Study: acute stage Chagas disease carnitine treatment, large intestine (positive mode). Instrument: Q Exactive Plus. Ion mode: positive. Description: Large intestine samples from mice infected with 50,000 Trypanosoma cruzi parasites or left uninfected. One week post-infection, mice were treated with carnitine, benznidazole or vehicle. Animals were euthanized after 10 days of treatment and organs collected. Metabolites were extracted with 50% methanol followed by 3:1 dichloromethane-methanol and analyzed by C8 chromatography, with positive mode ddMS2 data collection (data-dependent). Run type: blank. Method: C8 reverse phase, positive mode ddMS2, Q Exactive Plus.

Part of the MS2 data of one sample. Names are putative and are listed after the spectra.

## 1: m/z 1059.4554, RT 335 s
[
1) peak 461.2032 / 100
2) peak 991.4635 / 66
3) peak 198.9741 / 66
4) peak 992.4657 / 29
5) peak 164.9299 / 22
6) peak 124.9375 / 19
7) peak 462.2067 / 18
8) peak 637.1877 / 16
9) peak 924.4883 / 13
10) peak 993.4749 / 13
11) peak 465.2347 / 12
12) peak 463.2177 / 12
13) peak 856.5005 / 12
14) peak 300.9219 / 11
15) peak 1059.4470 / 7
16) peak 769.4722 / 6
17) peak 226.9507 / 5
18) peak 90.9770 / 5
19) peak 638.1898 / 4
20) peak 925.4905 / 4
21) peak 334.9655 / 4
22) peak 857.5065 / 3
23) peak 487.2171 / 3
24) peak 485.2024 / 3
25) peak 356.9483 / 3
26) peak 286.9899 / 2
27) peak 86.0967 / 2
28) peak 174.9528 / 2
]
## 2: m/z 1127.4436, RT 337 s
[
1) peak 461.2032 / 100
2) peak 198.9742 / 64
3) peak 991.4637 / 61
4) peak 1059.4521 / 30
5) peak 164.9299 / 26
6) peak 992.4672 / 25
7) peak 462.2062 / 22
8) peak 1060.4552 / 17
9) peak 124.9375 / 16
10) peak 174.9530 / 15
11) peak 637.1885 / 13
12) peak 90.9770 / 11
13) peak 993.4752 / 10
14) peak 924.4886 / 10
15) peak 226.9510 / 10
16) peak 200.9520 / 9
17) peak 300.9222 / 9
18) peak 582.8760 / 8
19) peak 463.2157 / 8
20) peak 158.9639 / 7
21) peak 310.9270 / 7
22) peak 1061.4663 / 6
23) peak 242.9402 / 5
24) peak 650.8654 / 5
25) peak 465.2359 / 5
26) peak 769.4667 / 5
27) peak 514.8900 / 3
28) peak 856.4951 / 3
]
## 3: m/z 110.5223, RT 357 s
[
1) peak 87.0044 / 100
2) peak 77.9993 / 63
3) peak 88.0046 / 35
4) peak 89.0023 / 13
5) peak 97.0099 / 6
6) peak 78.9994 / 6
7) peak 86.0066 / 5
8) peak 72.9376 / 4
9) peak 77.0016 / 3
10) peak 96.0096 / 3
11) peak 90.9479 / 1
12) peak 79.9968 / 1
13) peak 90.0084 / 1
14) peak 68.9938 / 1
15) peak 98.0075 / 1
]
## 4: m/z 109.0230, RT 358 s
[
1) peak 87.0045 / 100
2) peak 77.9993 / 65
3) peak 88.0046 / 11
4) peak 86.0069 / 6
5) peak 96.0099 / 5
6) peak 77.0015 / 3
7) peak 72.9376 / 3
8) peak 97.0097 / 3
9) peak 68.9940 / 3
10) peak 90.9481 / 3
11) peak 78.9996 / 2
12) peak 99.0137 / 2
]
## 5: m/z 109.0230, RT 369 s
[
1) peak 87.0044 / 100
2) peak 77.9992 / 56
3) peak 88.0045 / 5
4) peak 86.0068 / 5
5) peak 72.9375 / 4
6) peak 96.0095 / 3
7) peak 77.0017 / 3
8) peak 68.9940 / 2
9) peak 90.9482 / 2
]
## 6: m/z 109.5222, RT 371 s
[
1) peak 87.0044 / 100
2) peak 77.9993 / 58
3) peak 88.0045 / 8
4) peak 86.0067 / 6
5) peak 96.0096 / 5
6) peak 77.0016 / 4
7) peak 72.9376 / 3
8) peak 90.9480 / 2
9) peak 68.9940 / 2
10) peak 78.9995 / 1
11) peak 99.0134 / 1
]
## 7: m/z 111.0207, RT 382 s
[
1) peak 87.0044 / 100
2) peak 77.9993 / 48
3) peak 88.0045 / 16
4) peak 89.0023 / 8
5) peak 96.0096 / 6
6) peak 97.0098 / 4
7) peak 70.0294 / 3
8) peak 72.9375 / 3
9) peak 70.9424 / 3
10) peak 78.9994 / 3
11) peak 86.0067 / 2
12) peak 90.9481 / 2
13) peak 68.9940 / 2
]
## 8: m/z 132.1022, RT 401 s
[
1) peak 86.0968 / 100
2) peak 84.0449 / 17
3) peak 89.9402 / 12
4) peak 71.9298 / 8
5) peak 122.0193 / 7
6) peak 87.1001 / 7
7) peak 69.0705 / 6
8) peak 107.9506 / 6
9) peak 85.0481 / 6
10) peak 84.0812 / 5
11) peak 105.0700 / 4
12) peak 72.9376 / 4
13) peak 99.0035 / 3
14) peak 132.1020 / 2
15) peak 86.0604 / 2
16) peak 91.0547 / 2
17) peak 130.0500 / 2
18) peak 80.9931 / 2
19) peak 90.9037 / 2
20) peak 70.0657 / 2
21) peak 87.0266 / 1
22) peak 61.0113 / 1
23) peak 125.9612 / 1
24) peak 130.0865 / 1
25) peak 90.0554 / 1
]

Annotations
1 (1059.4554): Unassigned.
2 (1127.4436): No annotation.
3 (110.5223): Unassigned.
4 (109.0230): No annotation.
5 (109.0230): No confident match or formula.
6 (109.5222): Unassigned.
7 (111.0207): No annotation.
8 (132.1022): Ion C6H14NO2+, likely [M+H]+ of C6H13NO2; structure open. Likely class: Carboxylic acids and derivatives.
Possible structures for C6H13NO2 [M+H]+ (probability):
- Leucine, CC(C)CC(N)C(=O)O (0.33)
- Isoleucine, CCC(C)C(N)C(=O)O (0.13)
- something else (0.54)
